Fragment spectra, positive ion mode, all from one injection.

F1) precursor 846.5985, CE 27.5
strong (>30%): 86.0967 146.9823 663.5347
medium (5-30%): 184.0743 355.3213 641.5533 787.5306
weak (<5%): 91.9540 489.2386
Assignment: Ion formula probably C47H86NNaO8P+. It comes off at 12.1 min.
Peak formulas, by exact mass: 86.0967 C5H12N+ | 146.9823 C2H5NaO4P+ | 355.3213 C22H43O3+ | 489.2386 C25H39NaO6P+ | 787.5306 C44H77NaO8P+ (C3H9N lost)

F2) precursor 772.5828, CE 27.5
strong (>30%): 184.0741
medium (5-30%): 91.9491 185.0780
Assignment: Precursor ion composition C43H83NO8P+; no structure assigned. It comes off at 11.5 min.
Peak formulas, by exact mass: 184.0741 C5H15NO4P+

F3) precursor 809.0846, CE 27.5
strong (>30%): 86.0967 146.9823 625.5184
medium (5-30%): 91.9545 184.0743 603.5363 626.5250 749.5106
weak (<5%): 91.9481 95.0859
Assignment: No confident match or formula. It comes off at 11.4 min.

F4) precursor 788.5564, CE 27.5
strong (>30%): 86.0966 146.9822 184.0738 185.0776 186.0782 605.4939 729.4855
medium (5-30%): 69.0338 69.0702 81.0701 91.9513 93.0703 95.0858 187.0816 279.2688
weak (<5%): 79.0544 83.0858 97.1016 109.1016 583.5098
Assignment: Ion formula C44H80NNaO7P+; adduct and structure open. It comes off at 9.8 min.
Peak formulas, by exact mass: 69.0338 C4H5O+ | 69.0702 C5H9+ | 79.0544 C6H7+ | 81.0701 C6H9+ | 83.0858 C6H11+ | 86.0966 C5H12N+ | 93.0703 C7H9+ | 95.0858 C7H11+ | 97.1016 C7H13+ | 109.1016 C8H13+ | 146.9822 C2H5NaO4P+ | 729.4855 C41H71NaO7P+ (C3H9N lost)

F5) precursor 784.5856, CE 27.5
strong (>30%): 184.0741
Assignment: Likely formula C44H82NO8P ([M+H]+, ion C44H83NO8P+). Likely class: Glycerophospholipids. It comes off at 10.4 min.
Peak formulas, by exact mass: 184.0741 C5H15NO4P+

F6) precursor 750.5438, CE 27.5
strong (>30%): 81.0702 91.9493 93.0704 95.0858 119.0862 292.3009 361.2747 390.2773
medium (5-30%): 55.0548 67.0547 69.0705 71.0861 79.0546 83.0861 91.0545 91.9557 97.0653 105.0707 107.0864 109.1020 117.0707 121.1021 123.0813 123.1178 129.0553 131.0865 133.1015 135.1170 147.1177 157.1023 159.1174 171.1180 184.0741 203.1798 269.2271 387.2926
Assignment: Ion formula C43H77NO7P+; adduct and structure open. It comes off at 10.3 min.
Peak formulas, by exact mass: 55.0548 C4H7+ | 67.0547 C5H7+ | 69.0705 C5H9+ | 71.0861 C5H11+ | 79.0546 C6H7+ | 81.0702 C6H9+ | 83.0861 C6H11+ | 91.0545 C7H7+ | 93.0704 C7H9+ | 95.0858 C7H11+ | 97.0653 C6H9O+ | 105.0707 C8H9+ | 107.0864 C8H11+ | 109.1020 C8H13+ | 117.0707 C9H9+ | 119.0862 C9H11+ | 121.1021 C9H13+ | 123.0813 C8H11O+ | 123.1178 C9H15+ | 129.0553 C6H9O3+ | 131.0865 C10H11+ | 133.1015 C10H13+ | 135.1170 C10H15+ | 147.1177 C11H15+ | 157.1023 C12H13+ | 159.1174 C12H15+ | 171.1180 C13H15+ | 184.0741 C5H15NO4P+ | 203.1798 C15H23+ | 269.2271 C20H29+ | 292.3009 C20H38N+ | 361.2747 C23H37O3+ | 387.2926 C25H39O3+

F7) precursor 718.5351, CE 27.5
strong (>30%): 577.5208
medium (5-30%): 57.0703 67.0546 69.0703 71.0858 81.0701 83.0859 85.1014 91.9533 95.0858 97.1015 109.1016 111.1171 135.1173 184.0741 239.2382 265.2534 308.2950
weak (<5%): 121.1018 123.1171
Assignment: Ion formula C39H77NO8P+; adduct and structure open. It comes off at 11.1 min.
Peak formulas, by exact mass: 57.0703 C4H9+ | 67.0546 C5H7+ | 69.0703 C5H9+ | 71.0858 C5H11+ | 81.0701 C6H9+ | 83.0859 C6H11+ | 85.1014 C6H13+ | 95.0858 C7H11+ | 97.1015 C7H13+ | 109.1016 C8H13+ | 111.1171 C8H15+ | 121.1018 C9H13+ | 123.1171 C9H15+ | 135.1173 C10H15+ | 184.0741 C5H15NO4P+ | 239.2382 C16H31O+ | 265.2534 C18H33O+ | 308.2950 C20H38NO+ | 577.5208 C37H69O4+

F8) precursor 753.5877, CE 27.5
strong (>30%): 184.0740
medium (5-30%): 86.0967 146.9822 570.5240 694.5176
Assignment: Ion formula C41H83N2NaO6P+; adduct and structure open. It comes off at 10.5 min.
Peak formulas, by exact mass: 86.0967 C5H12N+ | 146.9822 C2H5NaO4P+ | 694.5176 C38H74NNaO6P+ (C3H9N lost)

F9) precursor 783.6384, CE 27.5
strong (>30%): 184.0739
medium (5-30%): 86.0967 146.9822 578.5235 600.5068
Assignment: Likely formula C45H87N2O6P ([M+H]+, ion C45H88N2O6P+). It comes off at 10.9 min.
Peak formulas, by exact mass: 86.0967 C5H12N+ | 184.0739 C5H15NO4P+

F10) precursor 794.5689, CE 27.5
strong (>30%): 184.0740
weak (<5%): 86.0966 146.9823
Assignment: Ion formula C43H82NNaO8P+; adduct and structure open. This ion alone may not settle the call. It comes off at 10.2 min.
Peak formulas, by exact mass: 86.0966 C5H12N+ | 146.9823 C2H5NaO4P+

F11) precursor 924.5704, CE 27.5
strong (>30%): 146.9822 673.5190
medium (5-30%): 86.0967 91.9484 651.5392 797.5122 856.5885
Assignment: Unknown. It comes off at 10.4 min.

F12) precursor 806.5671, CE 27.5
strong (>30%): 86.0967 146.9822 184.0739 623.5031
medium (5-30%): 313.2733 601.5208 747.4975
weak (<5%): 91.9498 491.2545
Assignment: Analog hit: PC 36:4 | [M+Na]+ | delta +2.0157 | +H2. That gives C44H82NO8P ([M+Na]+). The scaffold is a hypothesis. It comes off at 9.9 min.
Peak formulas, by exact mass: 86.0967 C5H12N+ | 146.9822 C2H5NaO4P+ | 313.2733 C19H37O3+ | 491.2545 C25H41NaO6P+ | 747.4975 C41H73NaO8P+ (C3H9N lost)

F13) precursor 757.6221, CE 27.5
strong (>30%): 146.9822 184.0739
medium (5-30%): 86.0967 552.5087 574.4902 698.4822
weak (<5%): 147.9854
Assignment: [M+H]+ of SM 38:2;O2, C43H85N2O6P. It comes off at 10.5 min.
Peak formulas, by exact mass: 86.0967 C5H12N+ | 184.0739 C5H15NO4P+

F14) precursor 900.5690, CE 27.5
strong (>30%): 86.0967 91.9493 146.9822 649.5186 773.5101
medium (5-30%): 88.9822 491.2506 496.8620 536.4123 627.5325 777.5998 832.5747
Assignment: Unknown. It comes off at 9.9 min.

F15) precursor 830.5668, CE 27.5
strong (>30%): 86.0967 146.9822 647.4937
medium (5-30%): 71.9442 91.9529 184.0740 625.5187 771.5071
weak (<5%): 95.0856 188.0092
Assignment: Likely formula C46H82NO8P ([M+Na]+, ion C46H82NNaO8P+). It comes off at 10.1 min.
Peak formulas, by exact mass: 86.0967 C5H12N+ | 95.0856 C7H11+ | 146.9822 C2H5NaO4P+ | 188.0092 C4H8NNaO4P+

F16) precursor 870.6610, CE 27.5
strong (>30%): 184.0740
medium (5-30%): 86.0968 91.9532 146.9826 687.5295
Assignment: Not annotated. It comes off at 11.7 min.

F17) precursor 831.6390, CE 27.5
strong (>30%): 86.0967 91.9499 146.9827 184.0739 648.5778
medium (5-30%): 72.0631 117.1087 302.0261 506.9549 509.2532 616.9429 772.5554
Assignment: Likely formula C47H89N2O6P ([M+Na]+, ion C47H89N2NaO6P+). It comes off at 11.7 min.
Peak formulas, by exact mass: 86.0967 C5H12N+ | 146.9827 C2H5NaO4P+

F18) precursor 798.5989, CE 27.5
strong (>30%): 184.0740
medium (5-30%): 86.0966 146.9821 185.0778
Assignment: Likely formula C45H84NO8P ([M+H]+, ion C45H85NO8P+). Likely class: Glycerophospholipids. It comes off at 12.0 min.
Peak formulas, by exact mass: 86.0966 C5H12N+ | 184.0740 C5H15NO4P+

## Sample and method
MS platform: Thermo Q Exactive Orbitrap
Run type: pooled QC
Sample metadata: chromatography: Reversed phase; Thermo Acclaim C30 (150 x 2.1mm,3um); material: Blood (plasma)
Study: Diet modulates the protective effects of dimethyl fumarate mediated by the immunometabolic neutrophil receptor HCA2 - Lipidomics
